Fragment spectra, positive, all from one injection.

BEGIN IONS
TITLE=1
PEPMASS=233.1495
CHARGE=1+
72.081 100 C4H10N+
134.081 88 C5H12NO3+ (loss of C5H9NO)
116.071 25 C5H10NO2+
144.066 15
74.060 10
141.066 6
118.086 6
124.039 6
162.076 6
215.139 6
55.055 5 C4H7+
102.055 5 C4H8NO2+
233.150 5 C10H21N2O4+ (precursor)
184.061 5
176.092 4
173.092 4
56.050 3
84.044 3 C4H6NO+
END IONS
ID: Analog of Val-Glu (CC(C)C(N)C(=O)NC(CCC(=O)O)C(=O)O); mass difference -13.9793, +H2 -O. Ion C10H21N2O4+, neutral C10H20N2O4. Reads as a carbonyl reduced to CH2. The link is tentative. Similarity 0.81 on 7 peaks. Observed at 29 s.

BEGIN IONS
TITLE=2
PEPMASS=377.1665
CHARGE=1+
189.135 100 C7H17N4O2+
377.167 41 C14H25N4O8+ (precursor)
172.108 28 C7H14N3O2+
130.086 21 C6H12NO2+
70.065 18 C4H8N+
60.056 16
72.081 14 C4H10N+
331.161 13 C13H23N4O6+ (loss of CH2O2)
201.123 11 C9H17N2O3+
86.097 9 C5H12N+
148.060 8 C5H10NO4+
102.055 7 C4H8NO2+
231.146 7 C9H19N4O3+
215.114 5 C8H15N4O3+
112.087 5 C5H10N3+
240.087 4 C11H14NO5+
229.119 4 C10H17N2O4+
84.044 4
END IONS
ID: C14H25N4O8+; most likely C14H24N4O8 as [M+H]+. No structure assigned. Class: Carboxylic acids and derivatives. Observed at 30 s.

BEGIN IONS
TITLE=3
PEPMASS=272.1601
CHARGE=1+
70.065 100 C4H8N+
201.123 65 C9H17N2O3+ (loss of C3H5NO)
141.102 35 C7H13N2O+
169.097 26 C8H13N2O2+
127.087 23 C6H11N2O+
173.092 16 C7H13N2O3+ (loss of C5H9NO)
155.082 13 C7H11N2O2+
272.160 13 C12H22N3O4+ (precursor)
116.071 11 C5H10NO2+
159.077 9 C6H11N2O3+
192.911 9
84.960 9
72.081 8 C4H10N+
202.126 5
266.910 5
210.921 5
248.901 4
86.096 4 C5H12N+
END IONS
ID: C12H22N3O4+; most likely C12H21N3O4 as [M+H]+. No structure assigned. Observed at 30 s.

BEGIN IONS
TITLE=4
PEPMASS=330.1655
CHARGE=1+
70.065 100 C4H8N+
259.129 42 C11H19N2O5+ (loss of C3H5NO)
104.071 25 C4H10NO2+
141.102 22 C7H13N2O+
169.097 19 C8H13N2O2+
181.097 16 C9H13N2O2+
209.092 13 C10H13N2O3+
162.076 12 C6H12NO4+
330.166 10 C14H24N3O6+ (precursor)
201.124 10 C9H17N2O3+
215.139 9 C10H19N2O3+
72.081 7 C4H10N+
84.045 6 C4H6NO+
185.092 6 C8H13N2O3+
120.081 6 C8H10N+
116.071 6 C5H10NO2+
173.092 4 C7H13N2O3+
213.088 4 C9H13N2O4+
END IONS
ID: C14H24N3O6+; most likely C14H23N3O6 as [M+H]+. No structure assigned. Observed at 31 s.

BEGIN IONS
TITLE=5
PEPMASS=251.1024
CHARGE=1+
146.060 100 C9H8NO+
88.039 30 C3H6NO2+
136.061 10
251.104 7 C12H15N2O4+ (precursor)
147.064 5
233.092 4 C12H13N2O3+ (loss of H2O)
84.081 3
END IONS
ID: C12H15N2O4+; most likely C12H14N2O4 as [M+H]+. No structure assigned. Observed at 38 s.
Structure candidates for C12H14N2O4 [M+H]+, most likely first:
- COC(=O)C(N)CC1(O)C(=O)Nc2ccccc21 (in silico) (0.10)
- none of these (0.90)

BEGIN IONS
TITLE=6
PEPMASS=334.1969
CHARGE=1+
173.129 100 C8H17N2O2+
134.081 36 C5H12NO3+
201.123 24 C9H17N2O3+
86.096 23 C5H12N+
116.071 18 C5H10NO2+
72.081 17 C4H10N+
101.071 17 C4H9N2O+
176.092 17 C7H14NO4+
74.060 16 C3H8NO+
144.066 12 C6H10NO3+
146.060 11 C9H8NO+
157.061 9 C6H9N2O3+
203.066 9 C7H11N2O5+
132.102 8 C6H14NO2+
175.071 8 C6H11N2O4+
189.007 6
128.107 6 C7H14NO+
215.139 6 C10H19N2O3+
END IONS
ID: C14H28N3O6+; most likely C14H27N3O6 as [M+H]+. No structure assigned. Observed at 40 s.

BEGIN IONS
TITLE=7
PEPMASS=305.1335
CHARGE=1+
144.065 100 C6H10NO3+
84.044 82 C4H6NO+
86.097 74 C5H12N+
176.092 45 C7H14NO4+
255.097 43 C11H15N2O5+ (loss of CH6O2)
116.071 37 C5H10NO2+
195.076 23 C9H11N2O3+
132.102 16 C6H14NO2+
287.123 16 C12H19N2O6+ (loss of H2O)
127.050 16 C5H7N2O2+
227.103 13 C10H15N2O4+ (loss of C2H6O3)
176.066 12
191.103 10 C7H15N2O4+
143.118 9 C7H15N2O+
74.061 9 C3H8NO+
72.081 6 C4H10N+
215.140 6 C10H19N2O3+ (loss of C2H2O4)
101.071 6 C4H9N2O+
END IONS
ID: C12H21N2O7+; most likely C12H20N2O7 as [M+H]+. No structure assigned. Class: Carboxylic acids and derivatives. Observed at 40 s.
Structure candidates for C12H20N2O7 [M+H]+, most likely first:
- 2-[[(1S)-1-carboxypentyl]carbamoylamino]pentanedioic acid, CCCCC(NC(=O)NC(CCC(=O)O)C(=O)O)C(=O)O (0.14)
- CC(C)CC(NC(=O)NC(CCC(=O)O)C(=O)O)C(=O)O (0.04)
- none of these (0.82)

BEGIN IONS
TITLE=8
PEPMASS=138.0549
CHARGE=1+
138.055 100 C7H8NO2+ (precursor)
109.052 31 C6H7NO+•
110.060 22 C6H8NO+ (loss of CO)
56.965 18
82.065 9 C5H8N+ (loss of C2O2)
55.935 5
114.971 5
128.951 4
112.039 3 C5H6NO2+ (loss of C2H2)
67.042 3
115.970 3
95.049 1 C6H7O+ (loss of HNCO)
120.045 1 C7H6NO+ (loss of H2O)
80.050 1
83.049 1
67.055 1
113.964 1
121.028 1
END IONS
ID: Ion formula C7H8NO2+; adduct and structure open. Observed at 41 s.

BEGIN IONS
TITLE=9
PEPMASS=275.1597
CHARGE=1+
86.097 100 C5H12N+
162.076 72 C6H12NO4+
116.071 15 C5H10NO2+
143.118 14 C7H15N2O+
130.050 14 C5H8NO3+
72.081 13 C4H10N+
275.160 10 C12H23N2O5+ (precursor)
132.102 8 C6H14NO2+
129.102 6 C6H13N2O+
84.044 6 C4H6NO+
161.092 6 C6H13N2O3+
144.065 6 C6H10NO3+
189.124 4
157.133 4 C8H17N2O+
117.066 4
87.100 3
60.045 3 C2H6NO+
145.061 3 C5H9N2O3+
END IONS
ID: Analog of Leu-Glu (CC(C)CC(N)C(=O)NC(CCC(=O)O)C(=O)O); mass difference +14.0157, +CH2. Formula C12H22N2O5, [M+H]+. Likely change: one more CH2 (methylated form or homolog). Treat the relationship as a lead only. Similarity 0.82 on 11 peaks. Observed at 46 s.

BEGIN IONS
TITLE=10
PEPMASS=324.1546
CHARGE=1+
120.081 100 C8H10N+
221.128 69 C12H17N2O2+
74.060 55 C3H8NO+
136.076 31 C8H10NO+
177.102 25 C10H13N2O+
159.077 11 C6H11N2O3+
205.098 11 C11H13N2O2+
102.055 9 C4H8NO2+
101.071 8 C4H9N2O+
306.142 7
162.076 7 C6H12NO4+
80.948 7
96.066 7
152.070 6 C8H10NO2+
173.168 6
62.063 5
52.944 5
56.050 5 C3H6N+
END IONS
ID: C15H22N3O5+; most likely C15H21N3O5 as [M+H]+. No structure assigned. Observed at 55 s.
Structure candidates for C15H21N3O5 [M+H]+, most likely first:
- Thr-Phe-Gly, CC(O)C(N)C(=O)NC(Cc1ccccc1)C(=O)NCC(=O)O (0.29)
- Gly-Phe-Thr, CC(O)C(NC(=O)C(Cc1ccccc1)NC(=O)CN)C(=O)O (0.10)
- Thr-Gly-Phe, CC(O)C(N)C(=O)NCC(=O)NC(Cc1ccccc1)C(=O)O (0.07)
- Phe-Thr-Gly, CC(O)C(NC(=O)C(N)Cc1ccccc1)C(=O)NCC(=O)O (0.05)
- Phe-Gly-Thr, CC(O)C(NC(=O)CNC(=O)C(N)Cc1ccccc1)C(=O)O (0.03)
- none of these (0.46)

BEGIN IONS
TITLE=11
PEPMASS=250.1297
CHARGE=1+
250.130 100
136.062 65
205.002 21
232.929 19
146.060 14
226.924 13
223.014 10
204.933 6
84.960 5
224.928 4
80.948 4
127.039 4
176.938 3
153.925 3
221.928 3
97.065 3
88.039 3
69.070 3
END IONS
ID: No annotation. Observed at 57 s.

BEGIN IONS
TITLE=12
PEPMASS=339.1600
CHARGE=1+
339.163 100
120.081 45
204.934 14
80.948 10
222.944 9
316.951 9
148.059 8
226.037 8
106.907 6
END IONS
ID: Unknown. Observed at 59 s.

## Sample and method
Source given for the study: environmental samples
Acquired on: Q Exactive
Study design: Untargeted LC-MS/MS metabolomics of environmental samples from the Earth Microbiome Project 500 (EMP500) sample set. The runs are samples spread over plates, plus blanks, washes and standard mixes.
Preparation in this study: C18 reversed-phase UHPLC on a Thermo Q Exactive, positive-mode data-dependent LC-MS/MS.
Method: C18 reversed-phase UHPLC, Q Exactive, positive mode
Study: EMP 500 Metabolomics
Repository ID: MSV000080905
